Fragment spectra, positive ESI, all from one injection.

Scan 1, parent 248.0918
++++ (>50%): m/z 248.092 [C13H14NO4+ precursor]
++ (5-20%): m/z 174.090, 188.071 [C11H10NO2+ (loss of C2H4O2)], 188.109, 188.145, 189.078 [C11H11NO2+•], 202.087 [C12H12NO2+ (loss of CH2O2)], 202.127, 230.083, 230.117
+ (<5%): m/z 58.066 [C3H8N+], 160.076 [C10H10NO+ (loss of C3H4O3)]
Annotation: The ion is C13H14NO4+. Confidence 0.97. RT 4.1 min.
Structure candidates for C13H13NO4 [M+H]+, most likely first: 2-[7-(dimethylamino)-2-oxochromen-4-yl]acetic acid, CN(C)c1ccc2c(CC(=O)O)cc(=O)oc2c1: 0.23; not listed: 0.77

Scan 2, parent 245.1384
++++ (>50%): m/z 97.102 [C7H13+], 125.096 [C8H13O+], 189.112 [C9H17O4+ (loss of C3H4O)]
+++ (20-50%): m/z 55.055 [C4H7+], 57.034 [C3H5O+], 83.086 [C6H11+], 107.086 [C8H11+], 245.140 [C12H21O5+ precursor]
++ (5-20%): m/z 67.055 [C5H7+], 69.034 [C4H5O+], 79.055 [C6H7+], 81.071 [C6H9+], 93.070 [C7H9+], 143.086 [C11H11+], 157.101, 171.117, 185.096, 199.111
Annotation: The ion is C12H21O5+. Confidence 1.00. RT 4.3 min.

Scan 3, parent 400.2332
++++ (>50%): m/z 74.097 [C4H12N+]
++ (5-20%): m/z 57.071 [C4H9+], 59.050 [C3H7O+], 89.060 [C4H9O2+], 114.092 [C6H12NO+], 217.776, 327.227
+ (<5%): m/z 111.044, 130.086, 217.121, 226.144, 243.169, 273.112, 301.142, 303.337, 319.119, 347.151, 365.122
Annotation: The ion is C20H34NO7+. Another ion of the same compound would help confirm this. Confidence 0.93. RT 4.5 min.

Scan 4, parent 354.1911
++++ (>50%): m/z 59.050 [C3H7O+], 74.097
+++ (20-50%): m/z 337.165 [C18H25O6+ (loss of NH3)]
++ (5-20%): m/z 57.070 [C4H9+], 83.050 [C5H7O+], 117.091 [C6H13O2+], 173.096 [C12H13O+], 175.112 [C12H15O+], 255.137, 257.153, 259.133 [C16H19O3+ (loss of C2H9NO3)], 273.146, 275.163, 283.133, 290.142, 301.143, 319.154, 354.194 [C18H28NO6+ precursor]
Annotation: The ion is C18H28NO6+. Confidence 0.97. RT 4.6 min.

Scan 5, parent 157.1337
++++ (>50%): m/z 72.045 [C3H6NO+ (loss of C5H11N)], 112.076 [C6H10NO+ (loss of C2H7N)]
++ (5-20%): m/z 69.071 [C5H9+ (loss of C3H8N2O)], 157.134 [C8H17N2O+ precursor]
+ (<5%): m/z 115.964, 142.078
Annotation: C8H17N2O+; most likely C8H16N2O as [M+H]+. No structure assigned. Confidence 0.96. RT 4.6 min.
Structure candidates for C8H16N2O [M+H]+, most likely first: N,N-dimethylpiperidine-1-carboxamide, CN(C)C(=O)N1CCCCC1: 0.43; not listed: 0.57

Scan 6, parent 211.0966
++++ (>50%): m/z 105.034 [C7H5O+], 149.060 [C9H9O2+ (loss of C2H6O2)]
++ (5-20%): m/z 107.086 [C8H11+], 183.117
+ (<5%): m/z 71.050, 81.070, 95.050, 105.070, 109.065, 119.086, 123.081, 137.096, 151.075, 153.091, 155.085, 165.091, 169.101, 193.122
Annotation: C11H15O4+; most likely C11H14O4 as [M+H]+. No structure assigned. Likely class: Benzene and substituted derivatives. Confidence 0.96. RT 4.9 min.
Structure candidates for C11H14O4 [M+H]+, most likely first: 2-(2-Hydroxyethoxy)ethyl benzoate, O=C(OCCOCCO)c1ccccc1: 0.37; not listed: 0.63

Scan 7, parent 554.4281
++++ (>50%): m/z 74.097 [C4H12N+], 114.092 [C6H12NO+]
+++ (20-50%): m/z 216.905
++ (5-20%): m/z 131.118 [C6H15N2O+], 209.165 [C12H21N2O+], 227.176 [C12H23N2O2+], 228.160 [C12H22NO3+], 244.201, 322.248, 339.275, 340.260 [C18H34N3O3+], 341.244 [C16H31N5O3+•], 357.286 [C18H37N4O3+], 454.329 [C24H44N3O5+], 554.429 [C29H56N5O5+ precursor]
+ (<5%): m/z 96.081 [C6H10N+], 303.313 [C16H39N4O+], 453.347
Annotation: C29H56N5O5+; most likely C29H55N5O5 as [M+H]+. No structure assigned. Confidence 0.93. RT 5.0 min.

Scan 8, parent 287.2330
++++ (>50%): m/z 252.196 [C15H26NO2+ (loss of H2O + NH3)], 270.207 [C15H28NO3+ (loss of NH3)]
+++ (20-50%): m/z 62.061 [C2H8NO+], 180.175 [C12H22N+], 226.180 [C13H24NO2+ (loss of C2H7NO)], 269.222
++ (5-20%): m/z 93.070 [C7H9+], 143.086 [C11H11+], 157.101 [C12H13+], 185.133, 195.117, 199.112, 213.128, 218.011, 227.106, 241.122, 241.158, 269.117
Annotation: C15H31N2O3+; most likely C15H30N2O3 as [M+H]+. No structure assigned. Confidence 0.92. RT 5.4 min.
Structure candidates for C15H30N2O3 [M+H]+, most likely first: NC(=O)CCCCCCCCCCCC(=O)NCCO (in silico): 0.13; not listed: 0.87

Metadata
Source given for the study: environmental samples
Acquired on: Q Exactive HF
Preparation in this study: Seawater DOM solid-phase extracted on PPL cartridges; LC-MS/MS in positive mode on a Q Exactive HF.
Run details: material: seawater dissolved organic matter; extract: PPL solid-phase extraction; setting: incubation experiment E1; method: LC-MS/MS positive mode, Q Exactive HF
Dataset: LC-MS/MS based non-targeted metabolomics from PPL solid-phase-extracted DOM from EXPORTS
Tags: DOM, LC-MS/MS
